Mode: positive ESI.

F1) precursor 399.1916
57.0340/57 "C3H5O+"
108.0811/52 "C7H10N+"
139.0754/66 "C8H11O2+"
144.0809/999 "C10H10N+"
168.0807/88 "C12H10N+"
169.0761/72 "C11H9N2+"
196.0766/76 "C13H10NO+"
214.0855/42
215.0807/89
223.0860/92 "C14H11N2O+"
224.0943/270 "C14H12N2O+•"
225.1019/68 "C14H13N2O+"
228.1032/61
229.0977/280 "C13H13N2O2+"
237.1023/129 "C15H13N2O+"
239.1178/53 "C15H15N2O+"
251.0814/42 "C15H11N2O2+"
255.1137/235 "C15H15N2O2+"
269.0905/48
279.1130/54 "C17H15N2O2+"
283.1073/377 "C16H15N2O3+"
283.9731/48
297.1227/54
301.9825/140
303.3380/97
339.1698/142 "C20H23N2O3+ (loss of C2H4O2)"
367.1631/44
399.1925/463 "C22H27N2O5+ (precursor)"
-> Ion C22H27N2O5+, likely [M+H]+ of C22H26N2O5; structure open. Class: Indoles and derivatives. Estimated probability 0.92. Retention time: 294 s.

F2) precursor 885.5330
58.0658/48 "C3H8N+"
83.0497/326 "C5H7O+"
87.0447/41 "C4H7O2+"
88.0762/168 "C4H10NO+"
98.0970/129 "C6H12N+"
100.0761/54 "C5H10NO+"
101.0602/432 "C5H9O2+"
115.0996/50
116.0708/99 "C5H10NO2+"
127.0755/66 "C7H11O2+"
132.1020/50 "C6H14NO2+"
142.1227/199 "C8H16NO+"
145.0862/136 "C7H13O3+"
156.1026/119 "C8H14NO2+"
174.1126/999 "C8H16NO3+"
303.3489/42
-> Ion C45H77N2O15+, likely [M+H]+ of C45H76N2O15; structure open. Class: Organooxygen compounds. Estimated probability 0.98. Retention time: 299 s.
Candidates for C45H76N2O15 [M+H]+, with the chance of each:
  spiramycin II, COC1C(OC(C)=O)CC(=O)OC(C)CC=CC=CC(OC2CCC(N(C)C)C(C)O2)C(C)CC(CC=O)C1OC1OC(C)C(OC2CC(C)(O)C(O)C(C)O2)C(N(C)C)C1O, p=0.50
  COC1C(O)CC(=O)OC(C)CC=CC=CC(OC2CCC(N(C)C)C(C)O2)C(C)CC(CC=O)C1OC1OC(C)C(OC2CC(C)(O)C(O)C(C)O2)C(N(C)C)C1OC(C)=O, p=0.08
  other, p=0.42

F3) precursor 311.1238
116.0709/113 "C5H10NO2+"
134.0813/76 "C5H12NO3+"
136.0394/999 "C7H6NO2+"
154.0499/94 "C7H8NO3+"
160.0394/196 "C9H6NO2+"
178.0500/596 "C9H8NO3+"
196.0603/63 "C9H10NO4+"
251.1022/59 "C12H15N2O4+ (loss of C2H4O2)"
-> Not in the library, but it fragments like methyl 2-[(3-formamido-2-hydroxybenzoyl)amino]-3-hydroxybutanoate (COC(=O)C(NC(=O)c1cccc(NC=O)c1O)C(C)O) offset by +14.0157 = +CH2. 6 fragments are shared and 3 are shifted. That gives C14H18N2O6 ([M+H]+). Treat the relationship as a lead only. Retention time: 305 s.

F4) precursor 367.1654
59.0499/89 "C3H7O+"
125.1696/41
162.0909/45 "C10H12NO+"
190.0862/52 "C11H12NO2+"
218.2087/94
218.2343/113
220.0728/42
220.0969/999 "C12H14NO3+"
220.1199/70
281.1279/62 "C17H17N2O2+ (loss of C4H6O2)"
367.1644/265 "C21H23N2O4+ (precursor)"
-> The ion is C21H23N2O4+. Estimated probability 1.00. Retention time: 305 s.

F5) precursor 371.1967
73.0475/63
91.0580/147
132.0811/89 "C9H10N+"
134.0967/57 "C9H12N+"
144.0811/83 "C10H10N+"
160.0758/641 "C10H10NO+"
184.0993/59
194.1177/45 "C11H16NO2+"
212.1284/165 "C11H18NO3+"
224.1275/53 "C12H18NO3+"
226.1440/47 "C12H20NO3+"
228.1233/77 "C11H18NO4+"
285.0105/80
353.1860/981 "C21H25N2O3+ (loss of H2O)"
354.1941/499 "C21H26N2O3+•"
371.1967/999 "C21H27N2O4+ (precursor)"
-> Ion C21H27N2O4+, likely [M+H]+ of C21H26N2O4; structure open. Class: Yohimbine alkaloids. Estimated probability 0.97. Retention time: 307 s.
Candidates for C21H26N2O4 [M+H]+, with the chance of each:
  COC(=O)C1C(O)CCC2CN3CCC4(O)C(=Nc5ccccc54)C3CC21, p=0.27
  COC(=O)C1C(O)CCC2CN3CCc4c(n(O)c5ccccc45)C3CC21, p=0.09
  Yohimbine beta-N-oxide, COC(=O)C1C(O)CCC2C[N+]3([O-])CCc4c([nH]c5ccccc45)C3CC21, p=0.04
  other, p=0.60

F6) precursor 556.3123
58.0660/71 "C3H8N+"
73.0529/45
84.0814/52 "C5H10N+"
87.0447/116 "C4H7O2+"
88.0762/426 "C4H10NO+"
98.0969/205 "C6H12N+"
100.0763/91 "C5H10NO+"
101.0841/65
114.0919/54 "C6H12NO+"
115.0998/68
116.0711/201 "C5H10NO2+"
132.1025/95 "C6H14NO2+"
156.1018/159 "C8H14NO2+"
174.1127/999 "C8H16NO3+"
219.2198/70
-> The ion is C28H46NO10+. Class: Organooxygen compounds. Estimated probability 1.00. Retention time: 310 s.

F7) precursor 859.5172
81.0381/50
83.0496/203 "C5H7O+"
88.0760/149 "C4H10NO+"
98.0965/51 "C6H12N+"
100.9573/48
101.0602/324 "C5H9O2+"
116.0705/56 "C5H10NO2+"
127.0758/62 "C7H11O2+"
132.1022/62 "C6H14NO2+"
145.0863/138 "C7H13O3+"
156.1024/110 "C8H14NO2+"
174.1127/999 "C8H16NO3+"
219.2252/188
303.3184/62
-> The ion is C43H75N2O15+. Class: Organooxygen compounds. Estimated probability 1.00. Retention time: 310 s.

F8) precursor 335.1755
168.0808/999 "C12H10N+"
196.0758/383 "C13H10NO+"
214.0860/60 "C13H12NO2+"
228.1019/869 "C14H14NO2+"
-> Ion C21H23N2O2+, likely [M+H]+ of C21H22N2O2; structure open. Estimated probability 0.86. Retention time: 310 s.
Candidates, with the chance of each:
  C=C(C(=O)OC)c1[nH]c2ccccc2c1CC[n+]1cccc(CC)c1 as [M]+, p=0.06
  Lochnericine, CCC12CC(C(=O)OC)=C3Nc4ccccc4C34CCN(CC3OC31)C42 as [M+H-H2O]+, p=0.05
  C=CC12C=CCN3CCC4(C(=C(C(=O)OC)C1)Nc1ccccc14)C32 as [M+H]+, p=0.04
  other, p=0.85

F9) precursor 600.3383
58.0658/59 "C3H8N+"
84.0815/44 "C5H10N+"
87.0448/128 "C4H7O2+"
88.0763/389 "C4H10NO+"
98.0968/174 "C6H12N+"
100.0761/70 "C5H10NO+"
101.0839/59
114.0919/95 "C6H12NO+"
115.0996/63
116.0709/213 "C5H10NO2+"
132.1027/73 "C6H14NO2+"
156.1020/178 "C8H14NO2+"
174.1125/999 "C8H16NO3+"
216.9570/211
303.3298/53
-> The ion is C30H50NO11+. Class: Organooxygen compounds. Estimated probability 1.00. Retention time: 312 s.

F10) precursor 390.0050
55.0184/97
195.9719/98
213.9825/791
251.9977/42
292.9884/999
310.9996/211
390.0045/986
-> Unassigned. Retention time: 317 s.

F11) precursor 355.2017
73.0475/282
91.0578/484
144.0808/999 "C10H10N+"
158.0843/65
212.1279/267 "C11H18NO3+"
216.1013/44 "C13H14NO2+"
268.9781/78
280.1350/42
285.0089/320
297.1591/45 "C18H21N2O2+ (loss of C3H6O)"
303.3386/83
355.2010/849 "C21H27N2O3+ (precursor)"
-> The ion is C21H27N2O3+. Class: Corynanthean-type alkaloids. Estimated probability 1.00. Retention time: 323 s.

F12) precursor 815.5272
58.0659/42 "C3H8N+"
83.0498/343 "C5H7O+"
87.0446/40 "C4H7O2+"
88.0765/141 "C4H10NO+"
98.0969/87 "C6H12N+"
101.0601/547 "C5H9O2+"
127.0756/107 "C7H11O2+"
132.1020/58 "C6H14NO2+"
142.1231/166 "C8H16NO+"
145.0860/221 "C7H13O3+"
156.1025/58 "C8H14NO2+"
174.1125/999 "C8H16NO3+"
219.1865/69 "C14H23N2+"
219.2124/121
-> Ion C42H75N2O13+, likely [M+H]+ of C42H74N2O13; structure open. Class: Organooxygen compounds. Estimated probability 0.90. Retention time: 326 s.

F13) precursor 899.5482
58.0659/48 "C3H8N+"
83.0497/316 "C5H7O+"
87.0445/42 "C4H7O2+"
88.0762/196 "C4H10NO+"
98.0970/129 "C6H12N+"
100.0759/44 "C5H10NO+"
101.0601/393 "C5H9O2+"
114.0918/42 "C6H12NO+"
116.0709/105 "C5H10NO2+"
127.0756/80 "C7H11O2+"
132.1019/47 "C6H14NO2+"
142.1227/201 "C8H16NO+"
145.0861/144 "C7H13O3+"
156.1021/101 "C8H14NO2+"
174.1126/999 "C8H16NO3+"
-> The ion is C46H79N2O15+. Class: Organooxygen compounds. Estimated probability 1.00. Retention time: 327 s.

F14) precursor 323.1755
122.0967/450 "C8H12N+"
142.0655/40 "C10H8N+"
170.0601/999 "C11H8NO+"
188.0707/651 "C11H10NO2+"
202.0863/873 "C12H12NO2+"
291.1493/52 "C19H19N2O+ (loss of CH4O)"
323.1754/317 "C20H23N2O2+ (precursor)"
-> Ion C20H23N2O2+, likely [M+H]+ of C20H22N2O2; structure open. Estimated probability 0.99. Retention time: 327 s.
Candidates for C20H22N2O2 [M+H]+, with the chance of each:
  Akuammicine, CC=C1CN2CCC34C(=C(C(=O)OC)C1CC23)Nc1ccccc14, p=0.38
  other, p=0.62

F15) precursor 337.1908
93.0704/260 "C7H9+"
144.0808/999 "C10H10N+"
165.0910/119 "C10H13O2+"
173.1074/78 "C11H13N2+"
337.1909/108 "C21H25N2O2+ (precursor)"
-> Neutral formula C21H24N2O2 ([M+H]+); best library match Catharanthine, SMILES CCC1=CC2CN3CCc4c([nH]c5ccccc45)C(C(=O)OC)(C2)C13. Compound class: Alkaloids and derivatives > Ibogan-type alkaloids. Retention time: 334 s.

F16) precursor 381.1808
93.0704/210 "C7H9+"
122.0967/999 "C8H12N+"
168.0809/557 "C12H10N+"
196.0759/193 "C13H10NO+"
228.1020/238 "C14H14NO2+"
335.1755/305 "C21H23N2O2+ (loss of CH2O2)"
-> Ion C22H25N2O4+, likely [M+H]+ of C22H24N2O4; structure open. Estimated probability 0.86. Retention time: 335 s.

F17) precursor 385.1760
144.0809/999 "C10H10N+"
218.1794/42
325.1545/339 "C19H21N2O3+ (loss of C2H4O2)"
385.1745/165 "C21H25N2O5+ (precursor)"
-> Ion C21H25N2O5+, likely [M+H]+ of C21H24N2O5; structure open. Estimated probability 0.91. Retention time: 335 s.

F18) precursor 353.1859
93.0705/77 "C7H9+"
108.0809/35 "C7H10N+"
122.0964/32 "C8H12N+"
130.0654/27 "C9H8N+"
136.1122/301 "C9H14N+"
144.0809/402 "C10H10N+"
156.0811/58 "C11H10N+"
158.0601/36 "C10H8NO+"
160.0758/164 "C10H10NO+"
168.0812/93 "C12H10N+"
171.0916/120 "C11H11N2+"
182.0968/49 "C13H12N+"
186.0911/44 "C12H12NO+"
189.1022/55 "C11H13N2O+"
196.0762/33 "C13H10NO+"
210.0910/52 "C14H12NO+"
210.1120/48 "C11H16NO3+"
210.1284/41 "C15H16N+"
214.0863/63 "C13H12NO2+"
222.1134/44 "C12H16NO3+"
251.1540/33 "C17H19N2+"
270.1120/79 "C16H16NO3+ (loss of C5H9N)"
275.1541/33 "C19H19N2+ (loss of C2H6O3)"
293.1655/103 "C19H21N2O+ (loss of C2H4O2)"
303.1500/29 "C20H19N2O+ (loss of CH6O2)"
321.1598/252 "C20H21N2O2+ (loss of CH4O)"
335.1758/80 "C21H23N2O2+ (loss of H2O)"
353.1861/999 "C21H25N2O3+ (precursor)"
-> Ion C21H25N2O3+, likely [M+H]+ of C21H24N2O3; structure open. Estimated probability 0.94. Retention time: 338 s.
Candidates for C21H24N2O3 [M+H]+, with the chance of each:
  1,2-didehydro-3-hydroxy-2,3-dihydrotabersonine, CCC12C=CCN3CCC4(C(=Nc5ccccc54)C(O)(C(=O)OC)C1)C32, p=0.38
  CCC1=CC2CN3CCC4(O)C(=Nc5ccccc54)C(C(=O)OC)(C2)C13, p=0.05
  CCC12C=CCN3CCc4c([nH]c5ccccc45)C(C(=O)OC)(C1)OC32, p=0.04
  other, p=0.53

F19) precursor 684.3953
83.0499/372 "C5H7O+"
88.0760/161 "C4H10NO+"
98.0968/104 "C6H12N+"
101.0602/585 "C5H9O2+"
116.0702/71 "C5H10NO2+"
127.0752/120 "C7H11O2+"
145.0861/103 "C7H13O3+"
156.1018/90 "C8H14NO2+"
171.0550/364
174.1126/999 "C8H16NO3+"
208.7766/49
219.2038/188
219.2247/58
235.2776/48
301.9816/56
353.2867/66
517.8554/60
540.3120/109
-> Ion C35H58NO12+, likely [M+H]+ of C35H57NO12; structure open. Class: Organooxygen compounds. Estimated probability 0.92. Retention time: 338 s.
Candidates, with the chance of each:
  Turimycin, COC1C(O)CC(=O)OC(C)CC=CC=CC(O)C(C)CC(CC=O)C1OC1OC(C)C(OC2CC(C)(O)C(O)C(C)O2)C(N(C)C)C1O as [M+H-H2O]+, p=0.18
  COC1C(O)CC(=O)OC(C)CC=CC=CC(=O)C(C)CC(CC=O)C1OC1CC(N(C)C)C(OC2CC(C)(O)C(O)C(C)O2)C(C)O1 as [M+H]+ (in silico), p=0.03
  other, p=0.79

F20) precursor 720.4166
83.0498/336 "C5H7O+"
88.0762/163 "C4H10NO+"
98.0967/80 "C6H12N+"
101.0601/431 "C5H9O2+"
116.0712/61 "C5H10NO2+"
127.0755/68 "C7H11O2+"
132.1020/83 "C6H14NO2+"
145.0865/197 "C7H13O3+"
156.1021/101 "C8H14NO2+"
174.1125/999 "C8H16NO3+"
-> The ion is C35H62NO14+. Estimated probability 0.99. Retention time: 340 s.

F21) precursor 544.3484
58.0658/68 "C3H8N+"
84.0813/57 "C5H10N+"
86.0606/40 "C4H8NO+"
87.0446/108 "C4H7O2+"
88.0762/398 "C4H10NO+"
98.0969/188 "C6H12N+"
100.0761/68 "C5H10NO+"
101.0839/62
114.0916/70 "C6H12NO+"
115.0995/66
116.0709/192 "C5H10NO2+"
132.1021/99 "C6H14NO2+"
156.1020/175 "C8H14NO2+"
174.1125/999 "C8H16NO3+"
-> Ion C28H50NO9+, likely [M+H]+ of C28H49NO9; structure open. Class: Organooxygen compounds. Estimated probability 0.94. Retention time: 348 s.

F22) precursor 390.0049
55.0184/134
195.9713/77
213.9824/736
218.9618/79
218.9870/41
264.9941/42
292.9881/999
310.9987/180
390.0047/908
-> Not annotated. Retention time: 349 s.

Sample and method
Mass spectrometer: Q Exactive HF
Preparation in this study: Mixture of known natural product standards analysed on a Q Exactive HF with DDA MS/MS or all-ion fragmentation.
This injection: material: mixture of known natural products; run type: standard; method: data dependent acquisition MS/MS (DDA), Q Exactive HF
Title: DDA MS/MS and AIF of a mixture of known Natural Products.
